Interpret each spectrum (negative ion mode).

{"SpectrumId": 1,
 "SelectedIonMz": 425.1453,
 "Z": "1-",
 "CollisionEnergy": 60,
 "data": [[67.019,155,"C4H3O-"],[109.029,345,"C6H5O2-"],[125.025,111,"C6H5O3-"],[137.024,999,"C7H5O3-"],[138.033,224,"C7H6O3-•"],[152.012,456,"C7H4O4-•"],[153.019,115,"C7H5O4-"],[165.020,909,"C8H5O4-"],[166.027,928,"C8H6O4-•"],[167.035,523,"C8H7O4-"],[179.072,138,"C10H11O3-"],[180.043,204,"C9H8O4-•"],[181.051,896,"C9H9O4-"],[228.064,121,"C10H12O6-•"]]}
Call: Composition C20H25O10-; not identified further. Retention time: 4.5 min.

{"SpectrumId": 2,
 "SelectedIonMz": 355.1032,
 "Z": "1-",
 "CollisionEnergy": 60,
 "data": [[59.014,63,"C2H3O2-"],[78.959,95],[85.030,65,"C4H5O2-"],[115.004,94,"C4H3O4-"],[174.017,999,"C6H6O6-•"],[266.865,75],[295.083,109,"C14H15O7- (loss of C2H4O2)"],[355.104,285,"C16H19O9- (precursor)"]]}
Call: Tentative composition C16H19O9-. Retention time: 4.5 min.

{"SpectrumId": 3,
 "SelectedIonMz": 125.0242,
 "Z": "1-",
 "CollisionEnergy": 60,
 "data": [[62.964,63],[64.927,25],[69.035,133,"C4H5O- (loss of C2O2)"],[69.886,20],[78.959,114],[79.019,26,"C5H3O- (loss of CH2O2)"],[81.035,90,"C5H5O- (loss of CO2)"],[97.029,121,"C5H5O2- (loss of CO)"],[107.014,37],[116.952,22],[122.883,25],[125.024,999,"C6H5O3- (precursor)"]]}
Call: Composition C6H5O3-; not identified further. Likely class: Phenols. May be an in-source fragment. Retention time: 4.5 min.

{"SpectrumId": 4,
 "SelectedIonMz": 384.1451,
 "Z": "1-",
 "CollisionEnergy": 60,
 "data": [[83.014,222,"C4H3O2-"],[109.030,763,"C6H5O2-"],[121.029,177,"C7H5O2-"],[122.037,217,"C7H6O2-•"],[123.045,526,"C7H7O2-"],[135.045,191,"C8H7O2-"],[137.025,205,"C7H5O3-"],[149.024,202,"C8H5O3-"],[151.040,214,"C8H7O3-"],[163.040,178,"C9H7O3-"],[203.071,169,"C12H11O3- (loss of C9H11NO3)"],[205.051,310,"C11H9O4- (loss of C10H13NO2)"],[340.155,338,"C20H22NO4- (loss of CO2)"],[384.146,999,"C21H22NO6- (precursor)"]]}
Call: Ion C21H22NO6-, likely [M-H]- of C21H23NO6; structure open. Retention time: 4.5 min.

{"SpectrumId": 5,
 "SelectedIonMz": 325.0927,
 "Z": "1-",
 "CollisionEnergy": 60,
 "data": [[59.014,483,"C2H3O2-"],[71.014,159,"C3H3O2-"],[89.024,76,"C3H5O3-"],[101.025,53,"C4H5O3-"],[117.035,994,"C8H5O-"],[119.050,832,"C8H7O-"],[133.066,139,"C9H9O- (loss of C6H8O7)"],[145.030,999,"C9H5O2- (loss of C6H12O6)"],[161.061,213,"C10H9O2- (loss of C5H8O6)"],[163.040,475,"C9H7O3- (loss of C6H10O5)"],[177.055,50,"C10H9O3- (loss of C5H8O5)"],[205.051,319,"C11H9O4- (loss of C4H8O4)"],[235.061,62,"C12H11O5- (loss of C3H6O3)"],[265.072,320,"C13H13O6- (loss of C2H4O2)"]]}
Call: Composition C15H17O8-; not identified further. Likely class: Cinnamic acids and derivatives. Retention time: 4.5 min.

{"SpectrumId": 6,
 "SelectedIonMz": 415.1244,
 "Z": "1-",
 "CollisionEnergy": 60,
 "data": [[59.014,253,"C2H3O2-"],[71.014,319,"C3H3O2-"],[85.029,252,"C4H5O2-"],[87.009,195,"C3H3O3-"],[95.050,126,"C6H7O-"],[107.050,408,"C7H7O-"],[113.025,255,"C5H5O3-"],[123.045,142,"C7H7O2-"],[133.030,423,"C8H5O2-"],[151.040,999,"C8H7O3-"],[249.062,109,"C9H13O8- (loss of C9H10O3)"],[263.077,383,"C10H15O8- (loss of C8H8O3)"],[281.088,442,"C10H17O9- (loss of C8H6O2)"],[415.124,202,"C18H23O11- (precursor)"]]}
Call: Composition C18H23O11-; not identified further. Retention time: 4.5 min.

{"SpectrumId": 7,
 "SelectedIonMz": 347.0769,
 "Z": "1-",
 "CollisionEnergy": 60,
 "data": [[71.050,271,"C4H7O-"],[95.050,186,"C6H7O-"],[97.029,381,"C5H5O2-"],[109.030,913,"C6H5O2-"],[111.045,319,"C6H7O2-"],[122.038,171,"C7H6O2-•"],[123.045,999,"C7H7O2-"],[139.040,487,"C7H7O3-"],[151.040,563,"C8H7O3- (loss of C9H8O5)"],[217.087,240,"C13H13O3- (loss of C4H2O5)"],[259.098,411,"C15H15O4- (loss of C2O4)"],[303.087,304,"C16H15O6- (loss of CO2)"],[329.068,218],[347.077,301,"C17H15O8- (precursor)"]]}
Call: Composition C17H15O8-; not identified further. Likely class: Flavonoids. Retention time: 4.6 min.

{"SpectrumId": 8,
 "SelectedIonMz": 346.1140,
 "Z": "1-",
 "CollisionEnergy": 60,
 "data": [[68.014,31],[122.025,33],[123.033,112,"C6H5NO2-•"],[138.056,999,"C7H8NO2-"],[180.067,42,"C9H10NO3- (loss of C5H10O6)"],[300.109,197,"C13H18NO7- (loss of CH2O2)"]]}
Call: Composition C14H20NO9-; not identified further. Retention time: 4.6 min.

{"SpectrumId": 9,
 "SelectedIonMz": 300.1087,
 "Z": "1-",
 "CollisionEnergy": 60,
 "data": [[59.014,42,"C2H3O2-"],[68.014,50,"C3H2NO-"],[122.024,43,"C6H4NO2- (loss of C7H14O5)"],[123.033,149,"C6H5NO2-•"],[138.056,999,"C7H8NO2- (loss of C6H10O5)"],[180.067,50,"C9H10NO3- (loss of C4H8O4)"]]}
Call: Composition C13H18NO7-; not identified further. Retention time: 4.6 min.

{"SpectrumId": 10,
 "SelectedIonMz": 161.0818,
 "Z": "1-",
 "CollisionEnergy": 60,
 "data": [[59.014,65,"C2H3O2- (loss of C5H10O2)"],[69.035,23],[71.014,57,"C3H3O2- (loss of C4H10O2)"],[71.050,414,"C4H7O- (loss of C3H6O3)"],[73.030,60,"C3H5O2- (loss of C4H8O2)"],[85.030,63,"C4H5O2- (loss of C3H8O2)"],[87.045,42,"C4H7O2- (loss of C3H6O2)"],[99.045,699,"C5H7O2- (loss of C2H6O2)"],[115.040,80,"C5H7O3- (loss of C2H6O)"],[115.077,106,"C6H11O2- (loss of CH2O2)"],[116.929,22],[117.056,455,"C5H9O3- (loss of C2H4O)"],[131.035,22],[161.082,999,"C7H13O4- (precursor)"]]}
Call: Composition C7H13O4-; not identified further. Retention time: 4.6 min.

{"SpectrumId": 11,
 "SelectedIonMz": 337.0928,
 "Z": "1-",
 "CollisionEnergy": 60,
 "data": [[59.014,56,"C2H3O2- acetate or sugar cross-ring ion"],[67.019,127,"C4H3O-"],[69.035,37,"C4H5O-"],[71.014,41,"C3H3O2-"],[78.959,34],[85.030,126,"C4H5O2-"],[93.035,826,"C6H5O- (*c1ccc(O)cc1)"],[111.045,59,"C6H7O2-"],[119.050,427,"C8H7O- (*C=Cc1ccc(O)cc1)"],[137.024,66,"C7H5O3-"],[155.035,56,"C7H7O4- (loss of C9H10O4)"],[163.040,166,"C9H7O3- coumarate"],[173.046,999,"C7H9O5- (*C1C(O)CC(O)(C(=O)O)CC1O)"],[191.056,198,"C7H11O6- quinate"]]}
Call: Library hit: 4-P-Coumaroylquinic acid; C16H18O8; [M-H]-; O=C(C=Cc1ccc(O)cc1)OC1C(O)CC(O)(C(=O)O)CC1O. (Organic oxygen compounds / Organooxygen compounds). Retention time: 4.6 min.

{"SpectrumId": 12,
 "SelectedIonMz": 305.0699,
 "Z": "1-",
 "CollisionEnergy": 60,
 "data": [[59.014,291,"C2H3O2-"],[79.957,99],[96.960,999,"HO4S-"],[225.113,149,"C12H17O4- (loss of SO3)"],[305.070,211,"C12H17O7S- (precursor)"]]}
Call: Ion C12H17O7S-, likely [M-H]- of C12H18O7S; structure open. Retention time: 4.6 min.
Chance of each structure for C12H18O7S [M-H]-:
- Sulfo jasmonate, O=C(O)CC1CCC(=O)C1CC=CCCOS(=O)(=O)O 0.30
- CC(C=CCC1C(=O)CCC1CC(=O)O)OS(=O)(=O)O 0.07
- not listed 0.63

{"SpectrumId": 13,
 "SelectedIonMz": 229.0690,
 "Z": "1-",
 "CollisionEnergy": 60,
 "data": [[71.050,166,"C4H7O- (loss of C4H7NaO5)"],[99.045,340,"C5H7O2- (loss of C3H7NaO4)"],[117.056,204,"C5H9O3- (loss of C3H5NaO3)"],[161.082,999,"C7H13O4- (loss of CHNaO2)"]]}
Call: Composition C8H14NaO6-; not identified further. Another ion of the same compound would help confirm this. Retention time: 4.6 min.

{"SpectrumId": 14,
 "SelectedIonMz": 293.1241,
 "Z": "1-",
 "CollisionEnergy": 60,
 "data": [[59.014,999,"C2H3O2-"],[68.996,107],[71.014,372,"C3H3O2-"],[85.030,89,"C4H5O2-"],[85.066,356,"C5H9O-"],[89.025,196,"C3H5O3-"],[95.014,39],[101.024,163,"C4H5O3- (loss of C8H16O5)"],[112.986,45],[113.025,100,"C5H5O3- (loss of C7H16O5)"],[115.076,32],[119.035,110,"C4H7O4- (loss of C8H14O4)"],[131.071,787,"C6H11O3- (loss of C6H10O5)"],[293.125,642,"C12H21O8- (precursor)"]]}
Call: Ion C12H21O8-, likely [M-H]- of C12H22O8; structure open. Retention time: 4.6 min.

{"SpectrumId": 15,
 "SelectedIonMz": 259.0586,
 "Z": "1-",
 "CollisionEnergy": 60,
 "data": [[71.050,165,"C4H7O- (loss of C3H9O7P)"],[78.959,894,"O3P- (loss of C7H16O5)"],[96.970,507,"H2O4P- (loss of C7H14O4)"],[99.045,250,"C5H7O2- (loss of C2H9O6P)"],[115.040,38],[117.056,172,"C5H9O3- (loss of C2H7O5P)"],[161.082,999,"C7H13O4- (loss of H3PO4)"],[191.056,46],[208.886,31]]}
Call: Tentative composition C7H16O8P-. Retention time: 4.7 min.

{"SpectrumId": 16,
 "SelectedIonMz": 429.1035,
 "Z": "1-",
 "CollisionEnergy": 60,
 "data": [[57.034,149,"C3H5O-"],[59.014,213,"C2H3O2-"],[67.019,46,"C4H3O-"],[71.014,147,"C3H3O2-"],[72.993,82,"C2HO3-"],[78.959,47],[87.009,999,"C3H3O3-"],[99.009,148,"C4H3O3-"],[101.025,54,"C4H5O3-"],[111.009,87,"C5H3O3-"],[123.045,58,"C7H7O2-"],[129.019,154,"C5H5O4-"],[147.030,140,"C5H7O5-"],[163.040,53,"C9H7O3-"]]}
Call: Composition C18H21O12-; not identified further. Retention time: 4.7 min.

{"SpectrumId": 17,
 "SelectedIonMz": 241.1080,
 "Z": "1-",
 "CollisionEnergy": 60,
 "data": [[72.993,87,"C2HO3- (loss of C10H16O2)"],[78.959,332],[93.035,69,"C6H5O- (loss of C6H12O4)"],[121.029,408,"C7H5O2- (loss of C5H12O3)"],[122.037,340,"C7H6O2-•"],[135.045,86,"C8H7O2- (loss of C4H10O3)"],[136.931,89],[149.024,73],[166.064,103,"C9H10O3-•"],[167.072,999,"C9H11O3- (loss of C3H6O2)"],[223.060,83]]}
Call: Composition C12H17O5-; not identified further. Retention time: 4.7 min.

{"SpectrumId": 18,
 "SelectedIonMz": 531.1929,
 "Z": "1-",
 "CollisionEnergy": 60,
 "data": [[59.014,999,"C2H3O2-"],[71.014,427,"C3H3O2-"],[73.030,425,"C3H5O2-"],[83.014,75,"C4H3O2-"],[85.030,196,"C4H5O2-"],[89.025,179,"C3H5O3-"],[101.024,267,"C4H5O3-"],[113.025,126,"C5H5O3-"],[119.035,70,"C4H7O4-"],[133.051,164,"C5H9O4-"],[151.061,114,"C5H11O5-"],[175.061,182,"C7H11O5-"],[295.103,299,"C11H19O9-"],[313.114,183,"C11H21O10-"]]}
Call: Composition C20H35O16-; not identified further. Retention time: 4.7 min.

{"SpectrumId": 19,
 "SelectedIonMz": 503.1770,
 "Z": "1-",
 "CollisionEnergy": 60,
 "data": [[57.034,531,"C3H5O-"],[59.014,999,"C2H3O2-"],[69.035,158,"C4H5O-"],[71.014,864,"C3H3O2-"],[78.959,160],[85.029,163,"C4H5O2-"],[89.024,901,"C3H5O3-"],[125.025,531,"C6H5O3-"],[137.024,249,"C7H5O3-"],[215.148,157],[233.067,392,"C9H13O7-"],[326.677,160],[361.236,166],[489.967,152]]}
Call: Composition C22H31O13-; not identified further. Retention time: 4.7 min.

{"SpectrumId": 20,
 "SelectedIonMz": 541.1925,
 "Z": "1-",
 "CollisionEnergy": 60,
 "data": [[97.030,134,"C5H5O2-"],[109.030,101,"C6H5O2-"],[137.025,367,"C7H5O3-"],[138.032,348,"C7H6O3-•"],[146.038,112,"C9H6O2-•"],[151.040,168,"C8H7O3-"],[153.056,80,"C8H9O3-"],[179.072,148,"C10H11O3-"],[181.051,584,"C9H9O4-"],[182.059,270,"C9H10O4-•"],[183.066,999,"C9H11O4-"],[237.078,90,"C12H13O5-"],[344.110,67],[345.119,78,"C15H21O9- (loss of C10H12O4)"]]}
Call: Composition C25H33O13-; not identified further. Retention time: 4.7 min.

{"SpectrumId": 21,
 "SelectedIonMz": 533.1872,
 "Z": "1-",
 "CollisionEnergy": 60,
 "data": [[57.035,627,"C3H5O-"],[59.014,999,"C2H3O2-"],[71.014,759,"C3H3O2-"],[73.029,164,"C3H5O2-"],[78.959,171],[89.025,815,"C3H5O3-"],[97.030,91,"C5H5O2-"],[101.025,190,"C4H5O3-"],[121.029,255],[125.024,357,"C6H5O3-"],[131.035,136],[178.064,152,"C10H10O3-•"],[193.087,435,"C11H13O3-"],[345.788,86]]}
Call: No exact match. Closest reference: 2-(4-Hydroxy-3-methoxyphenoxy)-6-[(3,4,5-trihydroxyoxan-2-yl)oxymethyl]oxane-3,4,5-triol, COc1cc(OC2OC(COC3OCC(O)C(O)C3O)C(O)C(O)C2O)ccc1O ([M+HCOO]- 479.1406), shifted by +54.0470 (+C4H6). Likely C22H32O12, observed as [M+HCOO]-. The formula is firmer than the structure. Retention time: 4.7 min.

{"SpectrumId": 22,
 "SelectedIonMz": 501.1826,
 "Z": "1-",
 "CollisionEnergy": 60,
 "data": [[59.014,999,"C2H3O2-"],[71.014,385,"C3H3O2-"],[73.030,156,"C3H5O2-"],[83.014,60,"C4H3O2-"],[85.030,132,"C4H5O2-"],[89.024,155,"C3H5O3-"],[101.024,221,"C4H5O3-"],[113.025,85,"C5H5O3-"],[119.035,75,"C4H7O4-"],[121.051,121,"C4H9O4-"],[139.040,60,"C7H7O3-"],[187.062,65,"C8H11O5-"],[265.093,336,"C10H17O8-"],[283.104,302,"C10H19O9-"]]}
Call: Composition C19H33O15-; not identified further. Retention time: 4.8 min.

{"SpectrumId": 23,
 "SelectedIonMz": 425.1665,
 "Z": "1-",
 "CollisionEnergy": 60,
 "data": [[59.014,999,"C2H3O2-"],[71.014,538,"C3H3O2-"],[73.030,175,"C3H5O2-"],[85.030,98,"C4H5O2-"],[89.025,612,"C3H5O3-"],[99.009,175,"C4H3O3-"],[101.024,262,"C4H5O3-"],[113.025,110,"C5H5O3-"],[119.035,101,"C4H7O4-"],[131.035,92,"C5H7O4-"],[149.046,274,"C5H9O5-"],[179.056,55,"C6H11O6-"],[191.056,85,"C7H11O6-"],[379.161,137,"C16H27O10- (loss of CH2O2)"]]}
Call: Composition C17H29O12-; not identified further. Retention time: 4.8 min.

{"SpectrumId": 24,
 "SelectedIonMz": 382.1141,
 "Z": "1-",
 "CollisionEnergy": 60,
 "data": [[59.014,208,"C2H3O2-"],[71.014,101,"C3H3O2-"],[75.009,191,"C2H3O3-"],[87.009,97,"C3H3O3-"],[115.055,135,"C9H7-"],[116.051,72,"C8H6N-"],[130.066,227,"C9H8N-"],[132.046,386,"C8H6NO-"],[158.061,999,"C10H8NO-"],[202.051,401,"C11H8NO3- (loss of C6H12O6)"],[220.062,56,"C11H10NO4- (loss of C6H10O5)"],[237.062,77,"C8H13O8- (loss of C9H7NO)"],[249.061,51,"C9H13O8- (loss of C8H7NO)"],[382.113,84,"C17H20NO9- (precursor)"]]}
Call: Ion C17H20NO9-, likely [M-H]- of C17H21NO9; structure open. Retention time: 4.8 min.
Chance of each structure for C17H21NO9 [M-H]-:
- O=C(O)C(Cc1c[nH]c2ccc(O)cc12)OC1OC(CO)C(O)C(O)C1O (in silico) 0.09
- O=C(O)C(CC1C(=O)Nc2ccccc21)OC1OC(CO)C(O)C(O)C1O (in silico) 0.03
- not listed 0.88

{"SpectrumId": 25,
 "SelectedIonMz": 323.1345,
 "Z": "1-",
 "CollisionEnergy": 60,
 "data": [[59.014,999,"C2H3O2-"],[71.014,391,"C3H3O2-"],[78.959,32],[85.030,84,"C4H5O2-"],[89.025,319,"C3H5O3-"],[101.024,195,"C4H5O3-"],[113.025,111,"C5H5O3-"],[119.035,149,"C4H7O4-"],[323.135,179,"C13H23O9- (precursor)"]]}
Call: Composition C13H23O9-; not identified further. Retention time: 4.8 min.

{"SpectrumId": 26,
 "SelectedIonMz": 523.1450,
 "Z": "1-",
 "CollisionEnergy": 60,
 "data": [[71.014,69,"C3H3O2-"],[78.011,135],[107.014,387],[123.009,139],[124.017,524,"C6H4O3-•"],[125.024,999,"C6H5O3-"],[151.040,83,"C8H7O3-"],[161.024,106,"C9H5O3-"],[168.006,98],[169.014,785,"C7H5O5-"],[179.035,140,"C9H7O4-"],[194.057,86],[313.057,468,"C13H13O9-"],[523.146,215,"C24H27O13- (precursor)"]]}
Call: Composition C24H27O13-; not identified further. Retention time: 4.8 min.

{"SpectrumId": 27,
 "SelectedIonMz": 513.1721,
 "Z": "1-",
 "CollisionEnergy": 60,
 "data": [[59.014,999,"C2H3O2-"],[71.014,453,"C3H3O2-"],[89.024,307,"C3H5O3-"],[101.024,282,"C4H5O3-"],[119.035,189,"C4H7O4-"],[121.053,222,"C7H7NO-•"],[122.062,200,"C7H8NO-"],[188.072,150,"C11H10NO2-"],[202.124,148,"C13H16NO-"],[231.114,479,"C13H15N2O2-"],[246.114,225,"C14H16NO3-"],[271.109,669,"C15H15N2O3-"],[397.141,201,"C21H21N2O6- (loss of CH8O6)"],[451.172,256,"C21H27N2O9- (loss of CH2O3)"]]}
Call: Ion C22H29N2O12-, likely [M-H]- of C22H30N2O12; structure open. Retention time: 4.9 min.

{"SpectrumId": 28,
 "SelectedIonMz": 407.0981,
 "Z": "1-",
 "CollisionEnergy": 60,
 "data": [[83.014,327,"C4H3O2-"],[97.030,318,"C5H5O2-"],[99.009,274,"C4H3O3-"],[109.030,763,"C6H5O2-"],[123.045,614,"C7H7O2-"],[125.024,290,"C6H5O3-"],[137.024,460,"C7H5O3-"],[149.024,537,"C8H5O3-"],[152.012,421,"C7H4O4-•"],[163.004,339],[167.035,720,"C8H7O4-"],[177.019,404,"C9H5O4-"],[289.072,796,"C15H13O6- (loss of C4H6O4)"],[347.077,999,"C17H15O8- (loss of C2H4O2)"]]}
Call: Composition C19H19O10-; not identified further. Retention time: 4.9 min.

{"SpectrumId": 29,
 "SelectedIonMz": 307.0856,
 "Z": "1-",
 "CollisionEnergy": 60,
 "data": [[59.014,259,"C2H3O2-"],[72.034,31],[78.959,142],[79.957,44],[85.030,93,"C4H5O2-"],[96.960,999,"HO4S-"],[117.035,50,"C8H5O- (loss of C4H14O6S)"],[145.029,98,"C9H5O2- (loss of C3H14O5S)"],[178.965,34],[227.130,126,"C12H19O4- (loss of SO3)"],[260.893,48],[307.086,297,"C12H19O7S- (precursor)"]]}
Call: Ion C12H19O7S-, likely [M-H]- of C12H20O7S; structure open. Retention time: 4.9 min.
Chance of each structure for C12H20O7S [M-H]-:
- 11-sulfooxy-9,10-dihydrojasmonic acid, CC(CCCC1C(=O)CCC1CC(=O)O)OS(=O)(=O)O 0.16
- 12-sulfooxy-9,10-dihydrojasmonic acid, O=C(O)CC1CCC(=O)C1CCCCCOS(=O)(=O)O 0.06
- not listed 0.78

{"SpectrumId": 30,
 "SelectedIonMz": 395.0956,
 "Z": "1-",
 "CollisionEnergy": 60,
 "data": [[59.014,763,"C2H3O2-"],[71.014,314,"C3H3O2-"],[72.993,44,"C2HO3-"],[85.029,81,"C4H5O2-"],[89.024,162,"C3H5O3-"],[101.024,142,"C4H5O3-"],[103.055,45,"C8H7-"],[113.025,72,"C5H5O3-"],[119.035,77,"C4H7O4-"],[119.050,111,"C8H7O-"],[147.045,999,"C9H7O2-"],[165.056,189,"C9H9O3-"],[327.109,637,"C15H19O8- (loss of CHNaO2)"]]}
Call: Ion C16H20NaO10-, likely [M-H+HCOONa]- of C15H20O8; structure open. Another ion of the same compound would help confirm this. Retention time: 4.9 min.

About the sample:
Sample origin: Quercus ilex
MS platform: Thermo Q Exactive Orbitrap
Study design: Holm oak seedlings from two populations were either kept well watered and uninoculated or exposed to combined stress (Phytophthora cinnamomi inoculation plus withheld water). Leaf metabolomes were compared on day 12 to find pathways tied to pathogen and drought response.
Sample metadata: time: day 12; method: negative mode; treatment: combined stress (P. cinnamomi inoculation plus drought); material: leaf; chromatography: Reversed phase; ACQUITY UPLC BEH C18 (100 x 2.1mm,1.7um)
Data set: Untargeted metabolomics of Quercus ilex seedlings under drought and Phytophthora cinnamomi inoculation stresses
